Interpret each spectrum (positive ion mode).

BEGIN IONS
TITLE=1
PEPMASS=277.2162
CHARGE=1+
55.019 39 C3H3O+
55.055 34 C4H7+
67.055 58 C5H7+
69.070 36 C5H9+
79.055 49 C6H7+
81.070 78 C6H9+
83.086 37 C6H11+
91.055 31 C7H7+
93.070 100 C7H9+
95.086 56 C7H11+
105.070 32 C8H9+
107.086 63 C8H11+
111.081 74 C7H11O+
119.086 31 C9H11+
121.101 48
133.101 45
135.117 42 C10H15+
277.216 38 C18H29O2+ (precursor)
END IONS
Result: Lipid FA 18:4 (C18H28O2, [M+H]+), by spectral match. Double-bond position and branching are not determined. Eluted at 4.5 min.

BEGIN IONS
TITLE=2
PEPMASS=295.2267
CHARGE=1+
55.019 50 C3H3O+
55.055 30 C4H7+
67.055 34 C5H7+
69.070 22 C5H9+
79.055 20 C6H7+
81.070 45 C6H9+
83.086 33 C6H11+
91.055 23 C7H7+
93.070 33 C7H9+
95.086 37 C7H11+
107.086 26 C8H11+
109.101 26 C8H13+
111.081 100 C7H11O+
133.101 34
147.117 20 C11H15+
151.111 21 C10H15O+
165.127 33 C11H17O+
277.216 24 C18H29O2+
END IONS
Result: Ion C18H31O3+; neutral C18H30O3, RDBE 4; structure open. Eluted at 4.5 min.

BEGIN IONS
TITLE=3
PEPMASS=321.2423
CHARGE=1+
79.055 19 C6H7+
81.070 20 C6H9+
93.070 15 C7H9+
95.086 27 C7H11+
107.086 53 C8H11+
119.086 22 C9H11+
121.101 19
133.101 13
135.081 21 C9H11O+
149.096 20
161.132 13 C12H17+
175.148 13 C13H19+
177.127 15 C12H17O+
179.143 25
191.143 35 C13H19O+
275.237 50 C19H31O+
285.221 13 C20H29O+
303.232 100 C20H31O2+
END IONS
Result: C20H32O3, [M+H]+: 5-(1,2,4a,5-tetramethyl-7-oxo-3,4,8,8a-tetrahydro-2H-naphthalen-1-yl)-3-methylpentanoic acid or an isomer (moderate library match). CC1=CC(=O)CC2C1(C)CCC(C)C2(C)CCC(C)CC(=O)O The spectrum does not separate it from CC1=C(CCC(C)CC(=O)O)C2(C)CCCC(C)(C)C2C(=O)C1. Class: Prenol lipids. Eluted at 4.5 min.

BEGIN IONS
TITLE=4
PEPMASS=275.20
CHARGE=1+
67.055 37 C5H7+
69.071 36 C5H9+
71.086 47
79.055 35 C6H7+
81.070 50 C6H9+
91.055 52 C7H7+
93.070 41 C7H9+
95.086 47 C7H11+
105.070 87 C8H9+
107.086 35 C8H11+
119.086 84 C9H11+
131.085 36 C10H11+
133.101 100
145.101 43 C11H13+
147.117 72 C11H15+
159.117 58 C12H15+
161.096 35
275.200 98 C18H27O2+ (precursor)
END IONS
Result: [M+H-H2O]+ of FA 18:4;O, C18H28O3; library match, given at the level the spectrum supports. Compound class: fatty acid. Eluted at 4.5 min.

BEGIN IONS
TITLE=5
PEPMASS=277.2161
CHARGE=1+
55.055 27 C4H7+
67.055 45 C5H7+
69.070 34 C5H9+
79.055 53 C6H7+
81.070 66 C6H9+
83.086 25 C6H11+
93.070 100 C7H9+
95.086 52 C7H11+
105.070 27 C8H9+
107.086 62 C8H11+
109.101 27 C8H13+
111.081 27 C7H11O+
119.086 24 C9H11+
121.101 53
133.101 30
135.117 42 C10H15+
149.132 28 C11H17+
277.216 34 C18H29O2+ (precursor)
END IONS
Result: Lipid FA 18:4 (C18H28O2, [M+H]+), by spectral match. (fatty acid) May be an in-source fragment of scan 2. Eluted at 4.5 min.

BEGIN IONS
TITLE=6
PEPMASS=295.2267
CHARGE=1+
55.055 37 C4H7+
63.978 39
67.055 73 C5H7+
69.070 58 C5H9+
71.086 42 C5H11+
79.055 37 C6H7+
81.070 89 C6H9+
83.086 40 C6H11+
93.070 73 C7H9+
95.086 100 C7H11+
107.086 54 C8H11+
109.101 58 C8H13+
111.081 46
119.086 42 C9H11+
121.101 52
123.081 39 C8H11O+
137.096 61 C9H13O+
151.112 36 C10H15O+
END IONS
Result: C18H30O3, seen as [M+H]+: FA 18:3;O. The places of the oxygens and of any double bond are not determined. Eluted at 4.6 min.

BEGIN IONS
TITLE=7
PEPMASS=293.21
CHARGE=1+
55.055 42 C4H7+
67.055 71 C5H7+
79.055 65 C6H7+
81.070 100 C6H9+
83.086 43 C6H11+
91.055 40 C7H7+
93.070 77 C7H9+
95.050 71 C6H7O+
95.086 83 C7H11+
107.086 79 C8H11+
109.065 45 C7H9O+
109.101 55 C8H13+
119.086 55 C9H11+
121.101 58
133.101 52
147.117 43 C11H15+
149.096 40 C10H13O+
151.112 52 C10H15O+
END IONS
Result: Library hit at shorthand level: FA 18:3;O2 | C18H30O4 | [M+H-H2O]+. The places of the oxygens and of any double bond are not determined. Eluted at 4.6 min.

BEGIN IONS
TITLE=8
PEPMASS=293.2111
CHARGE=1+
55.055 33 C4H7+
67.055 54 C5H7+
69.070 38 C5H9+
79.055 37 C6H7+
81.070 100 C6H9+
91.055 28 C7H7+
93.070 57 C7H9+
95.049 36 C6H7O+
95.086 58 C7H11+
105.070 43 C8H9+
107.086 46 C8H11+
109.065 31 C7H9O+
109.101 42 C8H13+
119.086 47 C9H11+
121.101 38
133.101 39
147.117 29 C11H15+
151.111 33 C10H15O+
END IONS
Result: FA 18:3;O2, C18H30O4, [M+H-H2O]+ (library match). Class: fatty acid. Eluted at 4.6 min.

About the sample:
Species: Euphorbiaceae
Mass spectrometer: Q-Exactive Plus
Preparation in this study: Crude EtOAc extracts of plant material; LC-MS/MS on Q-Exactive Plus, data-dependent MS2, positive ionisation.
Material: plant crude extract
Method: Q-Exactive Plus, ddMS2, positive mode
Extract: ethyl acetate
Setting: New Caledonia
Project: New Caledonian Euphorbiaceae part2
